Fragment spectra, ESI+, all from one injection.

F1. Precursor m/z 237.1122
INTENSE (over 50%):
181.0490 [C9H9O4+ loss of C4H8], 237.1093 [precursor]
MODERATE (10 to 50%):
153.0541 [C8H9O3+ loss of C5H8O], 191.1061 [C12H15O2+ loss of CH2O2], 209.1165 [C12H17O3+ loss of CO], 219.1005 [C13H15O3+ loss of H2O]
FAINT (up to 10%):
111.0435 [C6H7O2+], 111.0799 [C7H11O+], 125.0229 [C6H5O3+], 129.0544 [C6H9O3+], 139.0385 [C7H7O3+ loss of C6H10O], 163.0387 [C9H7O3+ loss of C4H10O], 195.1011 [C11H15O3+ loss of C2H2O], 219.1350
-> The ion is C13H17O4+. Confidence 1.00. RT 9.0 min.

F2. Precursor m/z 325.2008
INTENSE (over 50%):
237.1116 [C13H17O4+ loss of C5H12O]
MODERATE (10 to 50%):
209.1167 [C12H17O3+], 269.1377 [C14H21O5+ loss of C4H8]
FAINT (up to 10%):
181.0491, 251.1266, 293.1744
-> Likely formula C18H28O5 ([M+H]+, ion C18H29O5+). Confidence 0.83. RT 9.1 min.

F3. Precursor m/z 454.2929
INTENSE (over 50%):
313.2727 [C19H37O3+]
MODERATE (10 to 50%):
144.1014 [C7H14NO2+], 270.2777 [C17H36NO+]
FAINT (up to 10%):
81.0692, 83.0851, 95.0847, 104.1065, 109.1005 [C8H13+], 166.9640, 167.1060, 184.0730, 240.1576, 257.2467, 288.2893 [C17H38NO2+]
-> Lipid: LPE 16:0 (C21H44NO7P, [M+H]+). Branching and the place of the chain on the backbone are not determined. RT 9.2 min.

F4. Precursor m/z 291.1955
INTENSE (over 50%):
249.1841 [C16H25O2+ loss of C2H2O], 291.1945 [precursor]
MODERATE (10 to 50%):
263.1631 [C16H23O3+ loss of C2H4]
FAINT (up to 10%):
99.0434 [C5H7O2+], 163.1110, 191.1419, 193.1586 [C13H21O+ loss of C5H6O2], 231.1374, 231.1739, 245.1886, 271.0166, 273.1455, 273.1842 [C18H25O2+ loss of H2O], 289.0263
-> The ion is C18H27O3+. Confidence 0.99. RT 9.2 min.

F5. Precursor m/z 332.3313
INTENSE (over 50%):
332.3301 [precursor]
MODERATE (10 to 50%):
240.2679 [C16H34N+ loss of C7H8]
FAINT (up to 10%):
58.0648 [C3H8N+], 91.0537 [C7H7+], 241.2714
-> [M]+ of C23H42N: Benzyl-dimethyl-tetradecylammonium, CCCCCCCCCCCCCC[N+](C)(C)Cc1ccccc1, or an isomer much like it. Confidence 0.97. RT 9.2 min.
Ranked candidates for C23H42N [M]+: 0.97 Benzyl-dimethyl-tetradecylammonium, CCCCCCCCCCCCCC[N+](C)(C)Cc1ccccc1 | 0.03 not listed

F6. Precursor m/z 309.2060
INTENSE (over 50%):
221.1166 [C13H17O3+ loss of C5H12O], 253.1428 [C14H21O4+ loss of C4H8]
MODERATE (10 to 50%):
85.0280 [C4H5O2+], 115.0385 [C5H7O3+], 193.1218 [C12H17O2+], 309.2093
FAINT (up to 10%):
133.1003, 161.0959, 165.0542 [C9H9O3+], 175.1112 [C12H15O+], 179.1059 [C11H15O2+], 203.1061, 249.1843, 277.1794 [C17H25O3+ loss of CH4O]
-> The ion is C18H29O4+. Confidence 0.99. RT 9.4 min.

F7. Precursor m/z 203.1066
INTENSE (over 50%):
203.1062 [precursor]
MODERATE (10 to 50%):
161.0957 [C11H13O+ loss of C2H2O]
FAINT (up to 10%):
162.0990, 175.1114 [C12H15O+ loss of CO], 185.1321
-> The ion is C13H15O2+. Confidence 1.00. RT 9.4 min.

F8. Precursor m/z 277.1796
INTENSE (over 50%):
163.0747 [C10H11O2+], 219.1371 [C14H19O2+ loss of C3H6O], 221.1163 [C13H17O3+ loss of C4H8], 277.1782 [precursor]
MODERATE (10 to 50%):
161.0591 [C10H9O2+], 175.1112 [C12H15O+], 203.1057 [C13H15O2+ loss of C4H10O], 249.0412, 259.1685 [C17H23O2+ loss of H2O], 263.0201
FAINT (up to 10%):
57.0688 [C4H9+], 161.0953 [C11H13O+], 217.1220 [C14H17O2+ loss of C3H8O], 217.1580 [C15H21O+ loss of C2H4O2]
-> The ion is C17H25O3+. Confidence 1.00. RT 9.4 min.

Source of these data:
Source given for the study: environmental samples
Instrument: LTQ Orbitrap Elite
Study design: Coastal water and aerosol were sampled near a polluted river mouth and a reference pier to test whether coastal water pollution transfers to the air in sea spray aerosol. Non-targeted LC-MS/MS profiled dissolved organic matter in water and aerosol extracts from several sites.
Sample: material: seawater or river water; method: LC-MS/MS positive mode, LTQ Orbitrap Elite; setting: pier ocean water; extract: PPL solid-phase extraction; latitude and longitude as deposited: 32.87 N, 117.26 W
Data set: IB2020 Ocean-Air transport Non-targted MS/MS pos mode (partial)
